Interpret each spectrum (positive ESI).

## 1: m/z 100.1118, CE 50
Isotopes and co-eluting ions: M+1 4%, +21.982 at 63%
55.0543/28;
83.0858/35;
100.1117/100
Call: Ion formula C6H14N+; adduct and structure open. Estimated probability 1.00. Observed at 4.5 min.
Assigned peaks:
- m/z 100.1117 C6H14N+ precursor
- m/z 83.0858 C6H11+
- m/z 55.0543 C4H7+

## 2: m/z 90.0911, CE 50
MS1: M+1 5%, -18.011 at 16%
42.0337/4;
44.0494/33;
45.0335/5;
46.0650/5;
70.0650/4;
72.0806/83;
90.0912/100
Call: C4H12NO+; most likely C4H11NO as [M+H]+. No structure assigned. Estimated probability 0.94. Observed at 4.5 min.
Possible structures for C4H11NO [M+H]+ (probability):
- Dimethylethanolamine, CN(C)CCO: 40%
- 4-Amino-1-butanol, NCCCCO: 9%
- 3-aminobutan-2-ol, CC(N)C(C)O: 4%
- other: 47%
Assigned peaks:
- m/z 90.0912 C4H12NO+ precursor
- m/z 72.0806 C4H10N+
- m/z 46.0650 C2H8N+
- m/z 45.0335 C2H5O+
- m/z 44.0494 C2H6N+
- m/z 42.0337 C2H4N+

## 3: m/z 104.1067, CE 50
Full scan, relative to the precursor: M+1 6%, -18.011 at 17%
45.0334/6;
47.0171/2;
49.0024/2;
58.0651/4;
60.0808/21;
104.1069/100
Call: Ion formula C5H14NO+; adduct and structure open. Likely class: Organonitrogen compounds. Estimated probability 1.00. Observed at 4.5 min.
Assigned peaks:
- m/z 104.1069 C5H14NO+ precursor
- m/z 60.0808 C3H10N+
- m/z 58.0651 C3H8N+
- m/z 45.0334 C2H5O+

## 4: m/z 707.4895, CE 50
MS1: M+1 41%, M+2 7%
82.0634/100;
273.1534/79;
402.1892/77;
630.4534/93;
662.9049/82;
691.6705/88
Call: No annotation. Observed at 4.5 min.

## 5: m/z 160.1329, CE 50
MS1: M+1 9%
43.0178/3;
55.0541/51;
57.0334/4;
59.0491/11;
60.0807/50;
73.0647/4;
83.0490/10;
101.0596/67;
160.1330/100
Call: Ion formula C8H18NO2+; adduct and structure open. Estimated probability 1.00. Observed at 4.5 min.
Assigned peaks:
- m/z 160.1330 C8H18NO2+ precursor
- m/z 101.0596 C5H9O2+
- m/z 83.0490 C5H7O+
- m/z 73.0647 C4H9O+
- m/z 60.0807 C3H10N+
- m/z 59.0491 C3H7O+
- m/z 57.0334 C3H5O+
- m/z 55.0541 C4H7+
- m/z 43.0178 C2H3O+

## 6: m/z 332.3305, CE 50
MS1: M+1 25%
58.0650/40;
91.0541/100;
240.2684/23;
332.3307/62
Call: [M]+ of C23H42N: Benzyl-dimethyl-tetradecylammonium, CCCCCCCCCCCCCC[N+](C)(C)Cc1ccccc1, or an isomer much like it. Likely class: Benzene and substituted derivatives. Estimated probability 0.96. Observed at 4.5 min.
Possible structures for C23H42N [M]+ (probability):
- Benzyl-dimethyl-tetradecylammonium, CCCCCCCCCCCCCC[N+](C)(C)Cc1ccccc1: 96%
- other: 4%
Assigned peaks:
- m/z 332.3307 C23H42N+ precursor
- m/z 240.2684 C16H34N+
- m/z 91.0541 C7H7+
- m/z 58.0650 C3H8N+

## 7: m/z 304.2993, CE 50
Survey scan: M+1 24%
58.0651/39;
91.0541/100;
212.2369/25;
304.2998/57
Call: [M]+ of C21H38N: Benzododecinium, CCCCCCCCCCCC[N+](C)(C)Cc1ccccc1, or an isomer much like it. Likely class: Benzene and substituted derivatives. Estimated probability 0.97. Observed at 4.5 min.
Possible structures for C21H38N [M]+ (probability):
- Benzododecinium, CCCCCCCCCCCC[N+](C)(C)Cc1ccccc1: 97%
- other: 3%
Assigned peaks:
- m/z 304.2998 C21H38N+ precursor
- m/z 212.2369 C14H30N+
- m/z 91.0541 C7H7+
- m/z 58.0651 C3H8N+

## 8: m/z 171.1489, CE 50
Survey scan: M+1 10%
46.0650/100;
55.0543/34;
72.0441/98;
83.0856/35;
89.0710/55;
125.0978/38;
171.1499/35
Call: 3-Cyclohexyl-1,1-dimethylurea, CN(C)C(=O)NC1CCCCC1; C9H18N2O, [M+H]+. No standard was run. Likely class: Organic carbonic acids and derivatives. Estimated probability 0.92. Observed at 4.5 min.
Possible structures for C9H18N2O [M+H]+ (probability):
- 3-Cyclohexyl-1,1-dimethylurea, CN(C)C(=O)NC1CCCCC1: 92%
- other: 8%
Assigned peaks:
- m/z 171.1499 C9H19N2O+ precursor
- m/z 89.0710 C3H9N2O+
- m/z 83.0856 C6H11+ (piece *C1CCCCC1)
- m/z 72.0441 C3H6NO+
- m/z 55.0543 C4H7+
- m/z 46.0650 C2H8N+

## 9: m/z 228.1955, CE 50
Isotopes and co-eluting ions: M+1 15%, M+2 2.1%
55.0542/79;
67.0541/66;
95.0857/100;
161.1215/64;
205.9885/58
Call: Ion formula C13H26NO2+; adduct and structure open. Estimated probability 0.99. Observed at 4.5 min.
Assigned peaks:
- m/z 95.0857 C7H11+
- m/z 67.0541 C5H7+
- m/z 55.0542 C4H7+

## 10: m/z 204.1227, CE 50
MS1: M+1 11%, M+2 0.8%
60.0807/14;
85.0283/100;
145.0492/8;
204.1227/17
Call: Ion formula C9H18NO4+; adduct and structure open. Likely class: Carboxylic acids and derivatives. Estimated probability 1.00. Observed at 4.6 min.
Assigned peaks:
- m/z 204.1227 C9H18NO4+ precursor
- m/z 145.0492 C6H9O4+
- m/z 85.0283 C4H5O2+
- m/z 60.0807 C3H10N+

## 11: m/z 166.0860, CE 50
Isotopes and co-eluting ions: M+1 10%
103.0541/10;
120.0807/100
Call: Neutral formula C9H11NO2 ([M+H]+); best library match Phenylalanine, SMILES NC(Cc1ccccc1)C(=O)O. (Organic acids and derivatives / Carboxylic acids and derivatives). Observed at 4.6 min.
Assigned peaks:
- m/z 120.0807 C8H10N+
- m/z 103.0541 C8H7+

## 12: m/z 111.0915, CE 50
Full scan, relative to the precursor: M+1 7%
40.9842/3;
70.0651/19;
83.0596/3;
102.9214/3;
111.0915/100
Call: Ion formula C6H11N2+; adduct and structure open. Estimated probability 0.99. Observed at 4.6 min.
Assigned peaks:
- m/z 111.0915 C6H11N2+ precursor
- m/z 83.0596 C4H7N2+
- m/z 70.0651 C4H8N+

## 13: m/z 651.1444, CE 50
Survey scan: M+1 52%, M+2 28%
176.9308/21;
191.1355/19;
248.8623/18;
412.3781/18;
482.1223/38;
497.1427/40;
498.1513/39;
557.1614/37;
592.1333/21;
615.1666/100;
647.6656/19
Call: No confident match or formula. Observed at 4.6 min.

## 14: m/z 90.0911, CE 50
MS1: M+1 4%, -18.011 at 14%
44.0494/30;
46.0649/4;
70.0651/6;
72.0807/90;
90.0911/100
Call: C4H12NO+; most likely C4H11NO as [M+H]+. No structure assigned. Likely class: Organonitrogen compounds. Estimated probability 1.00. Observed at 4.6 min.
Possible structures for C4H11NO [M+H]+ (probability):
- 2-(ethylamino)ethanol, CCNCCO: 27%
- Dimethylethanolamine, CN(C)CCO: 27%
- other: 46%
Assigned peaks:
- m/z 90.0911 C4H12NO+ precursor
- m/z 72.0807 C4H10N+
- m/z 46.0649 C2H8N+
- m/z 44.0494 C2H6N+

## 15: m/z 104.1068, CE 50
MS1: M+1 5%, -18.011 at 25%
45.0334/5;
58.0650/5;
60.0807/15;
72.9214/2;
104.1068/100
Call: Ion formula C5H14NO+; adduct and structure open. Likely class: Organonitrogen compounds. Estimated probability 1.00. Observed at 4.6 min.
Assigned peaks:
- m/z 104.1068 C5H14NO+ precursor
- m/z 60.0807 C3H10N+
- m/z 58.0650 C3H8N+
- m/z 45.0334 C2H5O+

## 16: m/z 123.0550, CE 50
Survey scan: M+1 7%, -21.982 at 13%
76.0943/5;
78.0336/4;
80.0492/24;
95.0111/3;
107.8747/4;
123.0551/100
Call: C6H7N2O+; most likely C6H6N2O as [M+H]+. No structure assigned. Estimated probability 0.91. Observed at 4.6 min.
Possible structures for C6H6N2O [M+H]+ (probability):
- Nicotinamide, NC(=O)c1cccnc1: 37%
- Isonicotinamide, NC(=O)c1ccncc1: 6%
- other: 57%
Assigned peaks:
- m/z 123.0551 C6H7N2O+ precursor
- m/z 80.0492 C5H6N+
- m/z 78.0336 C5H4N+

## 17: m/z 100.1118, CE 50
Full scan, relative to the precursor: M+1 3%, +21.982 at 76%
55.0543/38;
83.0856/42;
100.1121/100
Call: Ion formula C6H14N+; adduct and structure open. Estimated probability 1.00. Observed at 4.6 min.
Assigned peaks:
- m/z 100.1121 C6H14N+ precursor
- m/z 83.0856 C6H11+
- m/z 55.0543 C4H7+

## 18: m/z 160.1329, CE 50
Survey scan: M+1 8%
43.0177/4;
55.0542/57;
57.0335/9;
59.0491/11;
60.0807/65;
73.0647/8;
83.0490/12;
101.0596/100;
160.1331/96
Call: Ion formula C8H18NO2+; adduct and structure open. Estimated probability 1.00. Observed at 4.6 min.
Assigned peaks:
- m/z 160.1331 C8H18NO2+ precursor
- m/z 101.0596 C5H9O2+
- m/z 83.0490 C5H7O+
- m/z 73.0647 C4H9O+
- m/z 60.0807 C3H10N+
- m/z 59.0491 C3H7O+
- m/z 57.0335 C3H5O+
- m/z 55.0542 C4H7+
- m/z 43.0177 C2H3O+

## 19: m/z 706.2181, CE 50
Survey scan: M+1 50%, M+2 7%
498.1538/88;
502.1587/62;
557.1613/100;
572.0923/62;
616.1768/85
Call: Formula C30H34F2N7O9P ([M+H]+), rings plus double bonds: 17. No structure assigned. Observed at 4.6 min.
Assigned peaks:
- m/z 616.1768 C28H29F2N5O7P+

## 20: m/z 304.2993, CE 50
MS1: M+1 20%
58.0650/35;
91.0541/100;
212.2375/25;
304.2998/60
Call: Ion formula C21H38N+; adduct and structure open. Likely class: Benzene and substituted derivatives. Estimated probability 1.00. Observed at 4.6 min.
Assigned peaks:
- m/z 304.2998 C21H38N+ precursor
- m/z 212.2375 C14H30N+
- m/z 91.0541 C7H7+
- m/z 58.0650 C3H8N+

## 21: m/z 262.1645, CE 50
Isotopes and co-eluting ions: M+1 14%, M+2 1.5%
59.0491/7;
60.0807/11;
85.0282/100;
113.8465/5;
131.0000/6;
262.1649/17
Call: [M+H]+ of CAR 5:0;O, C12H23NO5 (rule-based lipid annotation). The places of the oxygens and of any double bond are not determined. Observed at 4.6 min.
Assigned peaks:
- m/z 262.1649 C12H24NO5+ precursor
- m/z 85.0282 C4H5O2+
- m/z 60.0807 C3H10N+
- m/z 59.0491 C3H7O+

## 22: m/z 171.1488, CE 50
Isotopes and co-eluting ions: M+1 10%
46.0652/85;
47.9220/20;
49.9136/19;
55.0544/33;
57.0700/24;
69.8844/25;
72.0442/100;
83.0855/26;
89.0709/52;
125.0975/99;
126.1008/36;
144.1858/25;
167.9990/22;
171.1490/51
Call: C9H19N2O+; most likely C9H18N2O as [M+H]+. No structure assigned. Likely class: Organic carbonic acids and derivatives. Estimated probability 0.97. Observed at 4.6 min.
Possible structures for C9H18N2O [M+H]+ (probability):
- 3-Cyclohexyl-1,1-dimethylurea, CN(C)C(=O)NC1CCCCC1: 33%
- other: 67%
Assigned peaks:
- m/z 171.1490 C9H19N2O+ precursor
- m/z 89.0709 C3H9N2O+
- m/z 83.0855 C6H11+
- m/z 72.0442 C3H6NO+
- m/z 57.0700 C4H9+
- m/z 55.0544 C4H7+
- m/z 46.0652 C2H8N+

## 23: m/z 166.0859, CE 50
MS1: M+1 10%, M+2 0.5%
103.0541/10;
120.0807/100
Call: Ion formula C9H12NO2+; adduct and structure open. Likely class: Carboxylic acids and derivatives. Estimated probability 1.00. Observed at 4.6 min.
Assigned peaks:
- m/z 120.0807 C8H10N+
- m/z 103.0541 C8H7+

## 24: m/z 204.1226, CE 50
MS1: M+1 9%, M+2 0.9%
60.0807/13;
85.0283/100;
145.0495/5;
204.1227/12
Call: C9H17NO4, seen as [M+H]+. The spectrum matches Acetylcarnitine, C[N+](C)(C)CC(CC(=O)[O-])OC(C)=O (MSI level 2). Shorthand CAR 2:0. Belongs to Lipids and lipid-like molecules / Fatty Acyls. Observed at 4.6 min.
Assigned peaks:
- m/z 204.1227 C9H18NO4+ precursor
- m/z 145.0495 C6H9O4+
- m/z 85.0283 C4H5O2+ acylcarnitine marker
- m/z 60.0807 C3H10N+ protonated trimethylamine

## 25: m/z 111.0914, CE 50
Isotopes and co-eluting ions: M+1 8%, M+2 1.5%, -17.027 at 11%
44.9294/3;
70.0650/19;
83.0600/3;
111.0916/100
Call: Ion formula C6H11N2+; adduct and structure open. Estimated probability 1.00. Observed at 4.6 min.
Assigned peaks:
- m/z 111.0916 C6H11N2+ precursor
- m/z 83.0600 C4H7N2+
- m/z 70.0650 C4H8N+

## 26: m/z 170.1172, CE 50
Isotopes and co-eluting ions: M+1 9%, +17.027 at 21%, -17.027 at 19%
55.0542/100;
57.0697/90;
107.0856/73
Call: Ion formula C9H16NO2+; adduct and structure open. Estimated probability 0.99. Observed at 4.6 min.
Assigned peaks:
- m/z 107.0856 C8H11+
- m/z 57.0697 C4H9+
- m/z 55.0542 C4H7+

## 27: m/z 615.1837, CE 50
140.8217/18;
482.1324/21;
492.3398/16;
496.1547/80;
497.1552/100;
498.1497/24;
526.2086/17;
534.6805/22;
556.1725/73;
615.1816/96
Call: No annotation. Observed at 4.6 min.

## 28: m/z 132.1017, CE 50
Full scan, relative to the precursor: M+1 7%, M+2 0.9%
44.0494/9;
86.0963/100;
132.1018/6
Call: [M+H]+ of C6H13NO2. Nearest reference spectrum Leucine, CC(C)CC(N)C(=O)O; the fit is partial, so an isomer is as likely. The spectrum does not separate it from Norleucine (CCCCC(N)C(=O)O). Belongs to Organic acids and derivatives / Carboxylic acids and derivatives. Observed at 4.6 min.
Assigned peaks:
- m/z 132.1018 C6H14NO2+ precursor
- m/z 86.0963 C5H12N+
- m/z 44.0494 C2H6N+

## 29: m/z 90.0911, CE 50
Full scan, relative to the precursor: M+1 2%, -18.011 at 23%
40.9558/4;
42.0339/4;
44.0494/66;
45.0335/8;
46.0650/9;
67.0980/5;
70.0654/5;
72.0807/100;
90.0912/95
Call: C4H12NO+; most likely C4H11NO as [M+H]+. No structure assigned. Estimated probability 0.92. Observed at 4.6 min.
Possible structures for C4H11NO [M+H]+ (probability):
- Dimethylethanolamine, CN(C)CCO: 40%
- 4-Amino-1-butanol, NCCCCO: 9%
- 3-aminobutan-2-ol, CC(N)C(C)O: 4%
- other: 47%
Assigned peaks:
- m/z 90.0912 C4H12NO+ precursor
- m/z 72.0807 C4H10N+
- m/z 46.0650 C2H8N+
- m/z 45.0335 C2H5O+
- m/z 44.0494 C2H6N+
- m/z 42.0339 C2H4N+

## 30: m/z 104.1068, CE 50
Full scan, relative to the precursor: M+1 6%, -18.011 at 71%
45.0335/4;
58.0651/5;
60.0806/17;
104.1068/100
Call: Choline, C[N+](C)(C)CCO; C5H14NO, [M]+. No standard was run. Likely class: Organonitrogen compounds. Estimated probability 0.94. Observed at 4.6 min.
Possible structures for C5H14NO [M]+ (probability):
- Choline, C[N+](C)(C)CCO: 94%
- other: 6%
Assigned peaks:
- m/z 104.1068 C5H14NO+ precursor
- m/z 60.0806 C3H10N+ protonated trimethylamine
- m/z 58.0651 C3H8N+ dimethyliminium
- m/z 45.0335 C2H5O+

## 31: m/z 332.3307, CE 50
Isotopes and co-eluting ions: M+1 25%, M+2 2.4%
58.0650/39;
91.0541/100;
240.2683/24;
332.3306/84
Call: [M]+ of C23H42N: Benzyl-dimethyl-tetradecylammonium, CCCCCCCCCCCCCC[N+](C)(C)Cc1ccccc1, or an isomer much like it. Likely class: Benzene and substituted derivatives. Estimated probability 0.97. Observed at 4.7 min.
Possible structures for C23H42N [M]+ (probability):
- Benzyl-dimethyl-tetradecylammonium, CCCCCCCCCCCCCC[N+](C)(C)Cc1ccccc1: 97%
- other: 3%
Assigned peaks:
- m/z 332.3306 C23H42N+ precursor
- m/z 240.2683 C16H34N+
- m/z 91.0541 C7H7+
- m/z 58.0650 C3H8N+

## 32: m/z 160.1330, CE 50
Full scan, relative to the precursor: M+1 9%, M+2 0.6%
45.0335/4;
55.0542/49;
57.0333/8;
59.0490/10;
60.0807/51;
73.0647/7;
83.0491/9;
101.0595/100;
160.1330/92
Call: Ion formula C8H18NO2+; adduct and structure open. Estimated probability 1.00. Observed at 4.7 min.
Assigned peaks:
- m/z 160.1330 C8H18NO2+ precursor
- m/z 101.0595 C5H9O2+
- m/z 83.0491 C5H7O+
- m/z 73.0647 C4H9O+
- m/z 60.0807 C3H10N+
- m/z 59.0490 C3H7O+
- m/z 57.0333 C3H5O+
- m/z 55.0542 C4H7+
- m/z 45.0335 C2H5O+

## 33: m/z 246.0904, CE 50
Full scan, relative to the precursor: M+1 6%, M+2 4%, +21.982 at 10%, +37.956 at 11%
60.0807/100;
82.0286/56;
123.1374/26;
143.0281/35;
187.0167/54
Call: Ion formula C9H16N3O3S+; adduct and structure open. Estimated probability 0.99. Observed at 4.7 min.
Possible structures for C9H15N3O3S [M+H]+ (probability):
- C[N+](C)(C)C(C(=O)[O-])C(O)c1c[nH]c(=S)[nH]1: 12%
- other: 88%
Assigned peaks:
- m/z 187.0167 C6H7N2O3S+
- m/z 143.0281 C5H7N2OS+
- m/z 82.0286 C4H4NO+
- m/z 60.0807 C3H10N+

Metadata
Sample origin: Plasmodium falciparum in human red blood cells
Instrument: Thermo Orbitrap Exploris 240
Time: 8 h
Health: infected
Strain: PfD7-GFP
Dose: 41 µM
Material: red blood cells
Sample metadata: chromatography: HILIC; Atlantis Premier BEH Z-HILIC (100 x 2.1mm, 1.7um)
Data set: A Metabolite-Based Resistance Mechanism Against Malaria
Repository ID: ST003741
